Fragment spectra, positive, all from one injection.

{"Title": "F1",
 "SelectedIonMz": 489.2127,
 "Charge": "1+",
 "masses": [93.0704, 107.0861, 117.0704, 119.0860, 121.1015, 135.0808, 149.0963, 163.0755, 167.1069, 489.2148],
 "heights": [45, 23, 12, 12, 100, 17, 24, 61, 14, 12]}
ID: Composition C26H33O9+; not identified further. Likely class: Prenol lipids. Confidence 0.93. It comes off at 5.7 min.
Annotated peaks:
- 93.0704 C7H9+
- 107.0861 C8H11+
- 117.0704 C9H9+
- 119.0860 C9H11+
- 121.1015 C9H13+
- 135.0808 C9H11O+
- 149.0963 C10H13O+
- 163.0755 C10H11O2+
- 167.1069 C10H15O2+
- 489.2148 precursor

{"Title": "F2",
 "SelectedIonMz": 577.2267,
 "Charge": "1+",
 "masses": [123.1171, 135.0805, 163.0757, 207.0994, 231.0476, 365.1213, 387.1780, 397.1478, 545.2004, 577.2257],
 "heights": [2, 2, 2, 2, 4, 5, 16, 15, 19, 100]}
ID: C27H38NaO12+; most likely C27H38O12 as [M+Na]+. No structure assigned. Likely class: Prenol lipids. Confidence 0.98. It comes off at 5.5 min.
Annotated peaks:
- 123.1171 C9H15+
- 135.0805 C9H11O+
- 163.0757 C10H11O2+
- 207.0994 C10H16NaO3+
- 231.0476 C7H12NaO7+
- 365.1213 C16H22NaO8+
- 387.1780 C20H28NaO6+ (C7H10O6 lost)
- 397.1478 C17H26NaO9+ (C10H12O3 lost)
- 545.2004 C26H34NaO11+ (CH4O lost)
- 577.2257 precursor

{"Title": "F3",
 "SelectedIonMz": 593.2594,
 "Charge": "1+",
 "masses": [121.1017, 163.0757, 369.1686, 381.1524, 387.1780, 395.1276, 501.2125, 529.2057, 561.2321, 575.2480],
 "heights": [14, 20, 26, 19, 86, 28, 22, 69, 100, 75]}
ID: C28H42NaO12+; most likely C28H42O12 as [M+Na]+. No structure assigned. Likely class: Prenol lipids. Confidence 0.97. It comes off at 5.6 min.
Annotated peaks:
- 121.1017 C9H13+
- 163.0757 C10H11O2+
- 369.1686 C20H26NaO5+
- 381.1524 C17H26NaO8+
- 387.1780 C20H28NaO6+
- 561.2321 C27H38NaO11+ (CH4O lost)
- 575.2480 C28H40NaO11+ (H2O lost)

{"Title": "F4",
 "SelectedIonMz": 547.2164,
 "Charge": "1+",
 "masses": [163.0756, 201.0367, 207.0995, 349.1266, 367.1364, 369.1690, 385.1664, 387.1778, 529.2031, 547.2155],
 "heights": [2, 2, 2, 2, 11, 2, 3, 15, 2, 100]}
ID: C26H36NaO11+; most likely C26H36O11 as [M+Na]+. No structure assigned. Likely class: Prenol lipids. Confidence 0.98. It comes off at 5.6 min.
Annotated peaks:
- 163.0756 C10H11O2+
- 201.0367 C6H10NaO6+
- 207.0995 C10H16NaO3+
- 349.1266 C16H22NaO7+ (C10H14O4 lost)
- 367.1364 C16H24NaO8+ (C10H12O3 lost)
- 385.1664 C22H25O6+ (C4H11NaO5 lost)
- 387.1778 C20H28NaO6+ (C6H8O5 lost)
- 529.2031 C26H34NaO10+ (H2O lost)
- 547.2155 precursor

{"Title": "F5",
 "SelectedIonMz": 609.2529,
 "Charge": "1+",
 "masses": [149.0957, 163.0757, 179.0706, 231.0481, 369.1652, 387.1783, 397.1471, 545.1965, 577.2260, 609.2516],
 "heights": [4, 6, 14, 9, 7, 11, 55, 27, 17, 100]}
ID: C28H42NaO13+; most likely C28H42O13 as [M+Na]+. No structure assigned. Likely class: Prenol lipids. Confidence 0.95. It comes off at 5.7 min.
Annotated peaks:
- 149.0957 C10H13O+
- 163.0757 C10H11O2+
- 179.0706 C10H11O3+
- 231.0481 C7H12NaO7+
- 387.1783 C20H28NaO6+
- 397.1471 C17H26NaO9+
- 577.2260 C27H38NaO12+ (CH4O lost)
- 609.2516 precursor

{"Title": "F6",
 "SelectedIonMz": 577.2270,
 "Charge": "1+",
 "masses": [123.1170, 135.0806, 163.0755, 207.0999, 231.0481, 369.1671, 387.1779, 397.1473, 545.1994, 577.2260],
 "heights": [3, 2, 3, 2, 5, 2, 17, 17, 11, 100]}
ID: C27H38NaO12+; most likely C27H38O12 as [M+Na]+. No structure assigned. Likely class: Prenol lipids. Confidence 0.98. It comes off at 5.6 min.
Annotated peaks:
- 123.1170 C9H15+
- 135.0806 C9H11O+
- 163.0755 C10H11O2+
- 207.0999 C10H16NaO3+
- 231.0481 C7H12NaO7+
- 369.1671 C20H26NaO5+
- 387.1779 C20H28NaO6+ (C7H10O6 lost)
- 397.1473 C17H26NaO9+ (C10H12O3 lost)
- 545.1994 C26H34NaO11+ (CH4O lost)
- 577.2260 precursor

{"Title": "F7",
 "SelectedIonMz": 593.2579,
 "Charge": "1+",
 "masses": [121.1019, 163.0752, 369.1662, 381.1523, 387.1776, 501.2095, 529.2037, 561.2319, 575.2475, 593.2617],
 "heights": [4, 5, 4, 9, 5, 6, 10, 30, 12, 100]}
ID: C28H42NaO12+; most likely C28H42O12 as [M+Na]+. No structure assigned. Likely class: Prenol lipids. Confidence 0.97. It comes off at 5.5 min.
Annotated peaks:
- 121.1019 C9H13+
- 163.0752 C10H11O2+
- 369.1662 C20H26NaO5+
- 381.1523 C17H26NaO8+
- 387.1776 C20H28NaO6+
- 501.2095 C25H34NaO9+ (C3H8O3 lost)
- 561.2319 C27H38NaO11+ (CH4O lost)
- 575.2475 C28H40NaO11+ (H2O lost)
- 593.2617 precursor

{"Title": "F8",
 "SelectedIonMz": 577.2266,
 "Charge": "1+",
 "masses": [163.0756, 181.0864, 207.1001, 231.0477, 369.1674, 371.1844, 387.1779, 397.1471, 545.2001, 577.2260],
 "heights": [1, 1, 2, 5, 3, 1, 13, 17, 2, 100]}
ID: C27H38NaO12+; most likely C27H38O12 as [M+Na]+. No structure assigned. Likely class: Prenol lipids. Confidence 0.99. It comes off at 5.7 min.
Annotated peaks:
- 163.0756 C10H11O2+
- 181.0864 C10H13O3+
- 207.1001 C10H16NaO3+
- 231.0477 C7H12NaO7+
- 369.1674 C20H26NaO5+
- 387.1779 C20H28NaO6+ (C7H10O6 lost)
- 397.1471 C17H26NaO9+ (C10H12O3 lost)
- 545.2001 C26H34NaO11+ (CH4O lost)
- 577.2260 precursor

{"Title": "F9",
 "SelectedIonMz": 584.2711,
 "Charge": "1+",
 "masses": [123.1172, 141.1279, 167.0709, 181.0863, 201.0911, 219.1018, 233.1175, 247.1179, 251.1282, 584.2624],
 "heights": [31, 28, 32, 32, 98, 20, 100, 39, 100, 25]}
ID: C28H42NO12+; most likely C28H38O12 as [M+NH4]+. No structure assigned. Likely class: Lignan glycosides. Confidence 0.92. It comes off at 5.7 min.
Annotated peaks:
- 123.1172 C9H15+
- 141.1279 C9H17O+
- 167.0709 C9H11O3+
- 181.0863 C10H13O3+
- 201.0911 C13H13O2+
- 219.1018 C13H15O3+
- 233.1175 C14H17O3+
- 247.1179 C11H19O6+
- 251.1282 C14H19O4+
Candidates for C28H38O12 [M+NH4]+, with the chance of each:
- COc1cc(C2OC(c3cc(OC)c(OC4OC(CO)C(O)C(O)C4O)c(OC)c3)C(C)C2C)cc(OC)c1O (in silico): 14%
- none of these: 86%

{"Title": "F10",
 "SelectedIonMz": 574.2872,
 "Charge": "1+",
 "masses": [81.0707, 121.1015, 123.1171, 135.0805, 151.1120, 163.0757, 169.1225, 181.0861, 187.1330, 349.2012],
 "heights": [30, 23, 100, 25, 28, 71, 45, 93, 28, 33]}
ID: C27H44NO12+; most likely C27H40O12 as [M+NH4]+. No structure assigned. Confidence 0.99. It comes off at 5.7 min.
Annotated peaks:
- 81.0707 C6H9+
- 121.1015 C9H13+
- 123.1171 C9H15+
- 135.0805 C9H11O+
- 151.1120 C10H15O+
- 163.0757 C10H11O2+
- 169.1225 C10H17O2+
- 181.0861 C10H13O3+
- 187.1330 C10H19O3+
- 349.2012 C20H29O5+

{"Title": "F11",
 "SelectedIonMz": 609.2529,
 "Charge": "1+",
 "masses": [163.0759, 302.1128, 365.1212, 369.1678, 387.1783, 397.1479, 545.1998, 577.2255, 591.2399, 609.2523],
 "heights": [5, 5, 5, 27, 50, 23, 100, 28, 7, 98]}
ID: C28H42NaO13+; most likely C28H42O13 as [M+Na]+. No structure assigned. Likely class: Prenol lipids. Confidence 0.99. It comes off at 5.7 min.
Annotated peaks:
- 163.0759 C10H11O2+
- 365.1212 C16H22NaO8+
- 369.1678 C20H26NaO5+
- 387.1783 C20H28NaO6+
- 397.1479 C17H26NaO9+
- 577.2255 C27H38NaO12+ (CH4O lost)
- 591.2399 C28H40NaO12+ (H2O lost)
- 609.2523 precursor

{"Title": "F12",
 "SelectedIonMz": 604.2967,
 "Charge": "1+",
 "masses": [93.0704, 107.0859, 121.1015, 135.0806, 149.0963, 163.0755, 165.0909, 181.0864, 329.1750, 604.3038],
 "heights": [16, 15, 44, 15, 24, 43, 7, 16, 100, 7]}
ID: C28H46NO13+; most likely C28H42O13 as [M+NH4]+. No structure assigned. Confidence 0.99. It comes off at 5.6 min.
Annotated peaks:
- 93.0704 C7H9+
- 107.0859 C8H11+
- 121.1015 C9H13+
- 135.0806 C9H11O+
- 149.0963 C10H13O+
- 163.0755 C10H11O2+
- 165.0909 C10H13O2+
- 181.0864 C10H13O3+
- 329.1750 C20H25O4+
- 604.3038 precursor

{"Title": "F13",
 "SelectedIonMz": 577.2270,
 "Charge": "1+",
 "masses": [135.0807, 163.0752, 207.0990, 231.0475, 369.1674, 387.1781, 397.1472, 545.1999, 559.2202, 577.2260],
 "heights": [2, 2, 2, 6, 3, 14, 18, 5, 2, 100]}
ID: C27H38NaO12+; most likely C27H38O12 as [M+Na]+. No structure assigned. Likely class: Prenol lipids. Confidence 0.99. It comes off at 5.6 min.
Annotated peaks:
- 135.0807 C9H11O+
- 163.0752 C10H11O2+
- 207.0990 C10H16NaO3+
- 231.0475 C7H12NaO7+
- 369.1674 C20H26NaO5+
- 387.1781 C20H28NaO6+ (C7H10O6 lost)
- 397.1472 C17H26NaO9+ (C10H12O3 lost)
- 545.1999 C26H34NaO11+ (CH4O lost)
- 577.2260 precursor

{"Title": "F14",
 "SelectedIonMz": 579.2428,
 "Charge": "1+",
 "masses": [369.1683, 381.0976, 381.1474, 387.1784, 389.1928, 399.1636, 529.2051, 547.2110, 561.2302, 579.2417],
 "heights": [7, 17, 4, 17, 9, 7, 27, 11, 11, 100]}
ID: C27H40NaO12+; most likely C27H40O12 as [M+Na]+. No structure assigned. Likely class: Prenol lipids. Confidence 0.94. It comes off at 5.8 min.
Annotated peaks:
- 369.1683 C20H26NaO5+
- 387.1784 C20H28NaO6+ (C7H12O6 lost)
- 389.1928 C20H30NaO6+ (C7H10O6 lost)
- 399.1636 C17H28NaO9+ (C10H12O3 lost)
- 561.2302 C27H38NaO11+ (H2O lost)
- 579.2417 precursor

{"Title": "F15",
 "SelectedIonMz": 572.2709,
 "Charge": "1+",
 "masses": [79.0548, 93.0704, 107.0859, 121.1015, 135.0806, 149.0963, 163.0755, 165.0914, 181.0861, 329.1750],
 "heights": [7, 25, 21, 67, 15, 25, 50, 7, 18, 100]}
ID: C27H42NO12+; most likely C27H38O12 as [M+NH4]+. No structure assigned. Likely class: Prenol lipids. Confidence 0.98. It comes off at 5.5 min.
Annotated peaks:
- 79.0548 C6H7+
- 93.0704 C7H9+
- 107.0859 C8H11+
- 121.1015 C9H13+
- 135.0806 C9H11O+
- 149.0963 C10H13O+
- 163.0755 C10H11O2+
- 165.0914 C10H13O2+
- 181.0861 C10H13O3+
- 329.1750 C20H25O4+

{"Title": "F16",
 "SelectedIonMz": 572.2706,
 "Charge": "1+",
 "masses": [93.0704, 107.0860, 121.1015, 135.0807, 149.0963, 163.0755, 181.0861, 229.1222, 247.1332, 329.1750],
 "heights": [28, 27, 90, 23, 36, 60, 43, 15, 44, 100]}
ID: C27H42NO12+; most likely C27H38O12 as [M+NH4]+. No structure assigned. Likely class: Prenol lipids. Confidence 0.97. It comes off at 5.5 min.
Annotated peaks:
- 93.0704 C7H9+
- 107.0860 C8H11+
- 121.1015 C9H13+
- 135.0807 C9H11O+
- 149.0963 C10H13O+
- 163.0755 C10H11O2+
- 181.0861 C10H13O3+
- 229.1222 C15H17O2+
- 247.1332 C15H19O3+
- 329.1750 C20H25O4+

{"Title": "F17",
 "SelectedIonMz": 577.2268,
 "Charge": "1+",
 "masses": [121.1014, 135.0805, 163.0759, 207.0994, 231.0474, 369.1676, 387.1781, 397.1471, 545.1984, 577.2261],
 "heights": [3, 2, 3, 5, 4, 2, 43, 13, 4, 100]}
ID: C27H38NaO12+; most likely C27H38O12 as [M+Na]+. No structure assigned. Likely class: Prenol lipids. Confidence 0.98. It comes off at 5.7 min.
Annotated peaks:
- 121.1014 C9H13+
- 135.0805 C9H11O+
- 163.0759 C10H11O2+
- 207.0994 C10H16NaO3+
- 231.0474 C7H12NaO7+
- 369.1676 C20H26NaO5+
- 387.1781 C20H28NaO6+ (C7H10O6 lost)
- 397.1471 C17H26NaO9+ (C10H12O3 lost)
- 545.1984 C26H34NaO11+ (CH4O lost)
- 577.2261 precursor

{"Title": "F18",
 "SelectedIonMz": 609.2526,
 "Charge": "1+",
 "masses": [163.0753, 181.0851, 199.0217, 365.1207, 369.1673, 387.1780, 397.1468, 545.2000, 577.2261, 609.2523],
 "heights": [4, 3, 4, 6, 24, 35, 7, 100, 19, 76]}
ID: C28H42NaO13+; most likely C28H42O13 as [M+Na]+. No structure assigned. Confidence 0.98. It comes off at 5.5 min.
Annotated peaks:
- 163.0753 C10H11O2+
- 199.0217 C6H8NaO6+
- 365.1207 C16H22NaO8+
- 369.1673 C20H26NaO5+
- 387.1780 C20H28NaO6+
- 397.1468 C17H26NaO9+
- 577.2261 C27H38NaO12+ (CH4O lost)
- 609.2523 precursor

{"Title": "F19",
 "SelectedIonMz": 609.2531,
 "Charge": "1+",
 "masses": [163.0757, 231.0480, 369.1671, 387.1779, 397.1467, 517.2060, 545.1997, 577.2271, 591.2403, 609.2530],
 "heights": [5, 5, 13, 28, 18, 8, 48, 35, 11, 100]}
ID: C28H42NaO13+; most likely C28H42O13 as [M+Na]+. No structure assigned. Confidence 0.99. It comes off at 5.6 min.
Annotated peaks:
- 163.0757 C10H11O2+
- 231.0480 C7H12NaO7+
- 369.1671 C20H26NaO5+
- 387.1779 C20H28NaO6+
- 397.1467 C17H26NaO9+
- 577.2271 C27H38NaO12+ (CH4O lost)
- 591.2403 C28H40NaO12+ (H2O lost)
- 609.2530 precursor

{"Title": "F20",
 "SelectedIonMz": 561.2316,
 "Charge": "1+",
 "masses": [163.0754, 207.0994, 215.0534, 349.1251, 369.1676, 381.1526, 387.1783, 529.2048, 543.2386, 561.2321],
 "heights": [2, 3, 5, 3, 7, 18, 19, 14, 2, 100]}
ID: C27H38NaO11+; most likely C27H38O11 as [M+Na]+. No structure assigned. Likely class: Prenol lipids. Confidence 0.97. It comes off at 5.8 min.
Annotated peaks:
- 163.0754 C10H11O2+
- 207.0994 C10H16NaO3+
- 215.0534 C7H12NaO6+
- 349.1251 C16H22NaO7+
- 369.1676 C20H26NaO5+ (C7H12O6 lost)
- 381.1526 C17H26NaO8+ (C10H12O3 lost)
- 387.1783 C20H28NaO6+ (C7H10O5 lost)
- 529.2048 C26H34NaO10+ (CH4O lost)
- 561.2321 precursor

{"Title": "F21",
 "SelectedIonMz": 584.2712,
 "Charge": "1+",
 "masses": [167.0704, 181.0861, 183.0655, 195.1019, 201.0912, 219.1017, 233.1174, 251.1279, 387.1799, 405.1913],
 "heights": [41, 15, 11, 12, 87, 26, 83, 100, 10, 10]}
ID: C28H42NO12+; most likely C28H38O12 as [M+NH4]+. No structure assigned. Likely class: Lignan glycosides. Confidence 0.96. It comes off at 5.6 min.
Annotated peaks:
- 167.0704 C9H11O3+
- 181.0861 C10H13O3+
- 183.0655 C9H11O4+
- 195.1019 C11H15O3+
- 201.0912 C13H13O2+
- 219.1017 C13H15O3+
- 233.1174 C14H17O3+
- 251.1279 C14H19O4+
- 387.1799 C22H27O6+ (C6H15NO6 lost)
- 405.1913 C22H29O7+ (C6H13NO5 lost)
Candidates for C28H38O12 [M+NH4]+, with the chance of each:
- COc1cc(C2OC(c3cc(OC)c(OC4OC(CO)C(O)C(O)C4O)c(OC)c3)C(C)C2C)cc(OC)c1O (in silico): 14%
- none of these: 86%

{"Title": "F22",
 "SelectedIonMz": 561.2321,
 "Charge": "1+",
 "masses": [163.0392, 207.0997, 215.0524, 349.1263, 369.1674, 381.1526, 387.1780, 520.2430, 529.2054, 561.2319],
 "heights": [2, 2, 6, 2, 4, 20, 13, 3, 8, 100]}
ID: C27H38NaO11+; most likely C27H38O11 as [M+Na]+. No structure assigned. Likely class: Prenol lipids. Confidence 0.96. It comes off at 5.8 min.
Annotated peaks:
- 163.0392 C9H7O3+
- 207.0997 C10H16NaO3+
- 215.0524 C7H12NaO6+
- 349.1263 C16H22NaO7+
- 369.1674 C20H26NaO5+ (C7H12O6 lost)
- 381.1526 C17H26NaO8+ (C10H12O3 lost)
- 387.1780 C20H28NaO6+ (C7H10O5 lost)
- 529.2054 C26H34NaO10+ (CH4O lost)
- 561.2319 precursor

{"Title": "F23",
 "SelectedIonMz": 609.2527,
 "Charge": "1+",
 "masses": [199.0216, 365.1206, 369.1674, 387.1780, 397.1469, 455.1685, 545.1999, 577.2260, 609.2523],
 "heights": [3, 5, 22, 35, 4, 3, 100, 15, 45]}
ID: C28H42NaO13+; most likely C28H42O13 as [M+Na]+. No structure assigned. Likely class: Prenol lipids. Confidence 0.98. It comes off at 5.5 min.
Annotated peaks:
- 365.1206 C16H22NaO8+
- 369.1674 C20H26NaO5+
- 387.1780 C20H28NaO6+
- 397.1469 C17H26NaO9+
- 577.2260 C27H38NaO12+ (CH4O lost)
- 609.2523 precursor

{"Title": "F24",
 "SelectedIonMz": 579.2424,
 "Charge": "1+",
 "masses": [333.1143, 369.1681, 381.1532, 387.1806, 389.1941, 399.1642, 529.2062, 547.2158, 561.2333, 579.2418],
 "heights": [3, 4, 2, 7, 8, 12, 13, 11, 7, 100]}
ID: C27H40NaO12+; most likely C27H40O12 as [M+Na]+. No structure assigned. Likely class: Prenol lipids. Confidence 0.95. It comes off at 5.8 min.
Annotated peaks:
- 369.1681 C20H26NaO5+
- 389.1941 C20H30NaO6+ (C7H10O6 lost)
- 547.2158 C26H36NaO11+ (CH4O lost)
- 561.2333 C27H38NaO11+ (H2O lost)
- 579.2418 precursor

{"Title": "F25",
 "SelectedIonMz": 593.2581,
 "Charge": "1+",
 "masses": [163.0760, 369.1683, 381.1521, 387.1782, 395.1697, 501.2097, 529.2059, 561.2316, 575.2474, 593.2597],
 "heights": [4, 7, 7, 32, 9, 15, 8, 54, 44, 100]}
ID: C28H42NaO12+; most likely C28H42O12 as [M+Na]+. No structure assigned. Confidence 0.98. It comes off at 5.5 min.
Annotated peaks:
- 163.0760 C10H11O2+
- 369.1683 C20H26NaO5+
- 381.1521 C17H26NaO8+
- 387.1782 C20H28NaO6+
- 501.2097 C25H34NaO9+ (C3H8O3 lost)
- 561.2316 C27H38NaO11+ (CH4O lost)
- 575.2474 C28H40NaO11+ (H2O lost)
- 593.2597 precursor

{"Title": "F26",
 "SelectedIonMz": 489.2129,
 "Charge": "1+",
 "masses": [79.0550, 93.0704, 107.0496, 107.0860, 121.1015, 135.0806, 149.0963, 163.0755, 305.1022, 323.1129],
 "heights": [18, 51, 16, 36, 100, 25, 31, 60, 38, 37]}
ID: Composition C26H33O9+; not identified further. Confidence 0.94. It comes off at 5.5 min.
Annotated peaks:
- 79.0550 C6H7+
- 93.0704 C7H9+
- 107.0496 C7H7O+
- 107.0860 C8H11+
- 121.1015 C9H13+
- 135.0806 C9H11O+
- 149.0963 C10H13O+
- 163.0755 C10H11O2+
- 305.1022 C16H17O6+ (C10H16O3 lost)
- 323.1129 C16H19O7+ (C10H14O2 lost)

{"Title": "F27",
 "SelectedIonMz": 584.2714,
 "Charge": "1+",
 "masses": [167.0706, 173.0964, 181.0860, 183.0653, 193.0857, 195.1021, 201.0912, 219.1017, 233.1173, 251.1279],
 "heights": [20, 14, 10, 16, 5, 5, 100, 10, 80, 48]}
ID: C28H42NO12+; most likely C28H38O12 as [M+NH4]+. No structure assigned. Confidence 0.95. It comes off at 5.6 min.
Annotated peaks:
- 167.0706 C9H11O3+
- 173.0964 C12H13O+
- 181.0860 C10H13O3+
- 183.0653 C9H11O4+
- 193.0857 C11H13O3+
- 195.1021 C11H15O3+
- 201.0912 C13H13O2+
- 219.1017 C13H15O3+
- 233.1173 C14H17O3+
- 251.1279 C14H19O4+
Candidates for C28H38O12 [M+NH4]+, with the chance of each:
- COc1cc(C2OC(c3cc(OC)c(OC4OC(CO)C(O)C(O)C4O)c(OC)c3)C(C)C2C)cc(OC)c1O (in silico): 14%
- none of these: 86%

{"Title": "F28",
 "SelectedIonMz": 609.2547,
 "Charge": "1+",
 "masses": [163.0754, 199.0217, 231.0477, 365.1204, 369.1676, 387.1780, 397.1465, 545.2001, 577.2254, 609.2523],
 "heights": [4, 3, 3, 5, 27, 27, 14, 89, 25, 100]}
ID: C28H42NaO13+; most likely C28H42O13 as [M+Na]+. No structure assigned. Likely class: Prenol lipids. Confidence 0.99. It comes off at 5.5 min.
Annotated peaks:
- 163.0754 C10H11O2+
- 365.1204 C16H22NaO8+
- 369.1676 C20H26NaO5+
- 387.1780 C20H28NaO6+
- 397.1465 C17H26NaO9+
- 577.2254 C27H38NaO12+ (CH4O lost)
- 609.2523 precursor

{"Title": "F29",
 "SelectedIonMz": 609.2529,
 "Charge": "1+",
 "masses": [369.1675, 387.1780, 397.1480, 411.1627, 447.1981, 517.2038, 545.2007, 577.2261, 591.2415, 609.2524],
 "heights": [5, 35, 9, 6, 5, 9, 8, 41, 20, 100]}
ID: C28H42NaO13+; most likely C28H42O13 as [M+Na]+. No structure assigned. Likely class: Prenol lipids. Confidence 0.96. It comes off at 5.6 min.
Annotated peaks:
- 369.1675 C20H26NaO5+
- 387.1780 C20H28NaO6+
- 411.1627 C18H28NaO9+ (C10H14O4 lost)
- 447.1981 C22H32NaO8+ (C6H10O5 lost)
- 517.2038 C25H34NaO10+ (C3H8O3 lost)
- 577.2261 C27H38NaO12+ (CH4O lost)
- 591.2415 C28H40NaO12+ (H2O lost)
- 609.2524 precursor

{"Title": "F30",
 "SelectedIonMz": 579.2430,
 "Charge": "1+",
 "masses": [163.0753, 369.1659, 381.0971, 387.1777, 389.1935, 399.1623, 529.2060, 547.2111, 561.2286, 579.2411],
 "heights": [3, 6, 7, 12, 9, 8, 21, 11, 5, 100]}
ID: C27H40NaO12+; most likely C27H40O12 as [M+Na]+. No structure assigned. Confidence 0.95. It comes off at 5.8 min.
Annotated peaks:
- 163.0753 C10H11O2+
- 387.1777 C20H28NaO6+ (C7H12O6 lost)
- 389.1935 C20H30NaO6+ (C7H10O6 lost)
- 399.1623 C17H28NaO9+ (C10H12O3 lost)
- 579.2411 precursor

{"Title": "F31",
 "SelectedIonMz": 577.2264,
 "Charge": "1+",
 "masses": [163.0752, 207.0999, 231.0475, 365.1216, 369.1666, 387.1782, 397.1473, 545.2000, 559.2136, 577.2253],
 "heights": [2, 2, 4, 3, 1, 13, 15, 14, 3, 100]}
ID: C27H38NaO12+; most likely C27H38O12 as [M+Na]+. No structure assigned. Confidence 0.98. It comes off at 5.5 min.
Annotated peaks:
- 163.0752 C10H11O2+
- 207.0999 C10H16NaO3+
- 231.0475 C7H12NaO7+
- 365.1216 C16H22NaO8+
- 369.1666 C20H26NaO5+
- 387.1782 C20H28NaO6+ (C7H10O6 lost)
- 397.1473 C17H26NaO9+ (C10H12O3 lost)
- 545.2000 C26H34NaO11+ (CH4O lost)
- 559.2136 C27H36NaO11+ (H2O lost)
- 577.2253 precursor

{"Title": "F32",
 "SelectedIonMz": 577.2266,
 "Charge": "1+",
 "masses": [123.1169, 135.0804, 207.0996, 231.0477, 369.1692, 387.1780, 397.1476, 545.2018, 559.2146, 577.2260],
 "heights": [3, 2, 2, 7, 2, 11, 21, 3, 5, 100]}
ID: C27H38NaO12+; most likely C27H38O12 as [M+Na]+. No structure assigned. Likely class: Prenol lipids. Confidence 0.97. It comes off at 5.5 min.
Annotated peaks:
- 123.1169 C9H15+
- 135.0804 C9H11O+
- 207.0996 C10H16NaO3+
- 231.0477 C7H12NaO7+
- 387.1780 C20H28NaO6+ (C7H10O6 lost)
- 397.1476 C17H26NaO9+ (C10H12O3 lost)
- 545.2018 C26H34NaO11+ (CH4O lost)
- 559.2146 C27H36NaO11+ (H2O lost)
- 577.2260 precursor

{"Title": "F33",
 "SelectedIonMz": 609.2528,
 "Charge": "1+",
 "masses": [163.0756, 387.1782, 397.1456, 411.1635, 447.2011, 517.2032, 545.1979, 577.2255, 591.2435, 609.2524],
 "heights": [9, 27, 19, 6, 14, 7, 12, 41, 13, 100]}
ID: C28H42NaO13+; most likely C28H42O13 as [M+Na]+. No structure assigned. Confidence 0.94. It comes off at 5.6 min.
Annotated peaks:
- 163.0756 C10H11O2+
- 387.1782 C20H28NaO6+
- 397.1456 C17H26NaO9+
- 411.1635 C18H28NaO9+ (C10H14O4 lost)
- 517.2032 C25H34NaO10+ (C3H8O3 lost)
- 577.2255 C27H38NaO12+ (CH4O lost)
- 591.2435 C28H40NaO12+ (H2O lost)
- 609.2524 precursor

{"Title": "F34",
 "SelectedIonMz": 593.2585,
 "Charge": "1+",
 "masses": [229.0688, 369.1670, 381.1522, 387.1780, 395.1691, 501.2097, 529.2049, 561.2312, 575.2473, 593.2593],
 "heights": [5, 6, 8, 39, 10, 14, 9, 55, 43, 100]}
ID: C28H42NaO12+; most likely C28H42O12 as [M+Na]+. No structure assigned. Likely class: Prenol lipids. Confidence 0.98. It comes off at 5.5 min.
Annotated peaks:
- 229.0688 C8H14NaO6+
- 369.1670 C20H26NaO5+
- 381.1522 C17H26NaO8+
- 387.1780 C20H28NaO6+
- 501.2097 C25H34NaO9+ (C3H8O3 lost)
- 561.2312 C27H38NaO11+ (CH4O lost)
- 575.2473 C28H40NaO11+ (H2O lost)
- 593.2593 precursor

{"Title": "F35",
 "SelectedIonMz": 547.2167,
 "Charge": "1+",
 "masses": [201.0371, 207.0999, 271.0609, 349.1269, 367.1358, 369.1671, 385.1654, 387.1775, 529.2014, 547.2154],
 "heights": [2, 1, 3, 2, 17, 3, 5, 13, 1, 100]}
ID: C26H36NaO11+; most likely C26H36O11 as [M+Na]+. No structure assigned. Likely class: Prenol lipids. Confidence 0.99. It comes off at 5.6 min.
Annotated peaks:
- 201.0371 C6H10NaO6+
- 207.0999 C10H16NaO3+
- 271.0609 C15H11O5+
- 349.1269 C16H22NaO7+ (C10H14O4 lost)
- 367.1358 C16H24NaO8+ (C10H12O3 lost)
- 369.1671 C20H26NaO5+ (C6H10O6 lost)
- 385.1654 C22H25O6+ (C4H11NaO5 lost)
- 387.1775 C20H28NaO6+ (C6H8O5 lost)
- 547.2154 precursor

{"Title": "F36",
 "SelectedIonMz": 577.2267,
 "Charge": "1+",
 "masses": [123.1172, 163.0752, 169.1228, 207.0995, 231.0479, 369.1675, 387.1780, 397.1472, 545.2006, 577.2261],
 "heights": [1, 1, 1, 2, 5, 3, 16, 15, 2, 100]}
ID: C27H38NaO12+; most likely C27H38O12 as [M+Na]+. No structure assigned. Likely class: Prenol lipids. Confidence 0.99. It comes off at 5.7 min.
Annotated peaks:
- 123.1172 C9H15+
- 163.0752 C10H11O2+
- 169.1228 C10H17O2+
- 207.0995 C10H16NaO3+
- 231.0479 C7H12NaO7+
- 369.1675 C20H26NaO5+
- 387.1780 C20H28NaO6+ (C7H10O6 lost)
- 397.1472 C17H26NaO9+ (C10H12O3 lost)
- 545.2006 C26H34NaO11+ (CH4O lost)
- 577.2261 precursor

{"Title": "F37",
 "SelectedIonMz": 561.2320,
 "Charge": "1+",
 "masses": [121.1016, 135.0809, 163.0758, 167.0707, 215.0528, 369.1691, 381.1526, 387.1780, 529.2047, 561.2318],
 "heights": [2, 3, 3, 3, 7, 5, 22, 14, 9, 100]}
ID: C27H38NaO11+; most likely C27H38O11 as [M+Na]+. No structure assigned. Confidence 0.96. It comes off at 5.7 min.
Annotated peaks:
- 121.1016 C9H13+
- 135.0809 C9H11O+
- 163.0758 C10H11O2+
- 167.0707 C9H11O3+
- 215.0528 C7H12NaO6+
- 381.1526 C17H26NaO8+ (C10H12O3 lost)
- 387.1780 C20H28NaO6+ (C7H10O5 lost)
- 529.2047 C26H34NaO10+ (CH4O lost)
- 561.2318 precursor

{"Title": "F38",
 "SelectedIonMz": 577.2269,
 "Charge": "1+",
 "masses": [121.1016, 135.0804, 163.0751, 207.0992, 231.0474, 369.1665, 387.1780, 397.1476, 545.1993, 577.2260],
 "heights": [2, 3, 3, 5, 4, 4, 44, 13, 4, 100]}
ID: C27H38NaO12+; most likely C27H38O12 as [M+Na]+. No structure assigned. Likely class: Prenol lipids. Confidence 0.99. It comes off at 5.7 min.
Annotated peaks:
- 121.1016 C9H13+
- 135.0804 C9H11O+
- 163.0751 C10H11O2+
- 207.0992 C10H16NaO3+
- 231.0474 C7H12NaO7+
- 369.1665 C20H26NaO5+
- 387.1780 C20H28NaO6+ (C7H10O6 lost)
- 397.1476 C17H26NaO9+ (C10H12O3 lost)
- 545.1993 C26H34NaO11+ (CH4O lost)
- 577.2260 precursor

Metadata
Sample origin: Penstemon hirsutus
MS platform: Orbitrap Fusion
Sample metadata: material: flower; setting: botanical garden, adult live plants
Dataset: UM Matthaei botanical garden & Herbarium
